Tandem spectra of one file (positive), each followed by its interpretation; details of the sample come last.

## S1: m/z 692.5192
239.232 ; intensité 6 | 280.264 ; intensité 11 (C18H34NO+) | 282.276 ; intensité 26 | 283.287 ; intensité 9 | 298.275 ; intensité 20 (C18H36NO2+) | 313.275 ; intensité 9 (C19H37O3+) | 316.281 ; intensité 10 | 551.504 ; intensité 100 (C35H67O4+ (loss of C2H8NO4P)) | 552.508 ; intensité 35 | 553.514 ; intensité 5 | 676.662 ; intensité 22 | 677.654 ; intensité 6
What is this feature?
phosphatidylethanolamine; PE 32:0; C37H74NO8P; [M+H]+. RT = 639 s

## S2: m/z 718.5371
265.259 ; intensité 3 | 282.278 ; intensité 11 (C18H36NO+) | 283.280 ; intensité 4 | 306.279 ; intensité 100 (C20H36NO+) | 307.284 ; intensité 29 | 308.291 ; intensité 7 | 313.275 ; intensité 4 (C19H37O3+) | 314.280 ; intensité 3 | 324.287 ; intensité 3 | 577.517 ; intensité 21 (C37H69O4+ (loss of C2H8NO4P)) | 578.526 ; intensité 11 (C33H73NO4P+ (loss of C6H4O4)) | 579.530 ; intensité 3
What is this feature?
Ion C39H77NO8P+, likely [M+H]+ of C39H76NO8P; structure open. Class: Glycerophospholipids. Confidence 0.97. RT = 670 s

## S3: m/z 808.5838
86.097 ; intensité 8 (C5H12N+) | 146.981 ; intensité 97 (C2H5NaO4P+) | 164.991 ; intensité 6 | 265.253 ; intensité 6 (C18H33O+) | 467.254 ; intensité 7 (C23H41NaO6P+) | 601.517 ; intensité 10 | 602.522 ; intensité 5 | 603.535 ; intensité 28 | 604.537 ; intensité 14 | 605.543 ; intensité 3 | 623.501 ; intensité 24 | 624.504 ; intensité 9 | 625.516 ; intensité 48 | 626.520 ; intensité 23 | 627.524 ; intensité 5 | 747.492 ; intensité 21 | 748.496 ; intensité 13 | 749.508 ; intensité 56 (C41H75NaO8P+ (loss of C3H9N)) | 750.512 ; intensité 28 | 751.511 ; intensité 8 | 806.566 ; intensité 38 | 808.583 ; intensité 100 (C44H84NNaO8P+ precursor)
Which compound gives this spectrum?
Ion formula probably C44H84NNaO8P+. Class: Glycerophospholipids. Confidence 0.52. RT = 788 s

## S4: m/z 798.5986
95.086 ; intensité 2 | 124.998 ; intensité 2 | 146.980 ; intensité 8 | 184.073 ; intensité 100 | 185.078 ; intensité 8 | 195.003 ; intensité 15 | 263.235 ; intensité 3 | 306.279 ; intensité 3 | 321.313 ; intensité 3 | 337.272 ; intensité 3 | 395.364 ; intensité 3 | 611.505 ; intensité 2 | 612.513 ; intensité 2 | 657.582 ; intensité 57 (C43H77O4+ (loss of C2H8NO4P)) | 658.587 ; intensité 29 (C39H81NO4P+ (loss of C6H4O4)) | 659.592 ; intensité 4 | 736.494 ; intensité 4 | 738.506 ; intensité 2 | 794.566 ; intensité 3 | 795.575 ; intensité 10 | 796.605 ; intensité 5 | 798.606 ; intensité 7 (C45H85NO8P+ precursor)
Best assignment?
Ion formula C45H85NO8P+; adduct and structure open. Class: Glycerophospholipids. Confidence 0.96. RT = 574 s

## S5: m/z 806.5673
86.097 ; intensité 6 (C5H12N+) | 146.981 ; intensité 47 | 164.991 ; intensité 4 | 184.073 ; intensité 100 | 185.078 ; intensité 4 | 204.043 ; intensité 3 | 232.074 ; intensité 3 | 463.226 ; intensité 2 | 601.519 ; intensité 17 (C39H69O4+) | 602.522 ; intensité 7 | 603.536 ; intensité 6 (C39H71O4+) | 621.479 ; intensité 2 | 623.502 ; intensité 31 | 624.506 ; intensité 13 | 625.522 ; intensité 9 | 626.513 ; intensité 3 | 747.495 ; intensité 31 (C43H72O8P+ (loss of C3H9N)) | 748.501 ; intensité 15 | 749.506 ; intensité 11 | 750.520 ; intensité 3 | 804.555 ; intensité 5 | 806.568 ; intensité 54 (C46H81NO8P+ precursor)
Best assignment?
Ion C46H81NO8P+, likely [M+H]+ of C46H80NO8P; structure open. Class: Glycerophospholipids. Confidence 0.93. RT = 538 s

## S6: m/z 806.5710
146.981 ; intensité 17 | 184.073 ; intensité 100 | 551.502 ; intensité 6 (C35H67O4+) | 601.521 ; intensité 6 (C39H69O4+) | 621.484 ; intensité 2 | 623.502 ; intensité 8 | 624.503 ; intensité 3 | 625.518 ; intensité 3 | 745.471 ; intensité 2 | 747.499 ; intensité 9 (C43H72O8P+ (loss of C3H9N)) | 748.501 ; intensité 5 | 749.507 ; intensité 4 | 804.556 ; intensité 4 | 806.569 ; intensité 16 (C46H81NO8P+ precursor)
Which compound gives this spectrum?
Ion C46H81NO8P+, likely [M+H]+ of C46H80NO8P; structure open. Class: Glycerophospholipids. Confidence 0.92. RT = 570 s

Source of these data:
Source given for the study: food metagenome
Acquired on: maXis
Material: food
Method: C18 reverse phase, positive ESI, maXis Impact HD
Extract: ethanol-water
Dataset: GFOP - Food - Plate1-26;28
Repository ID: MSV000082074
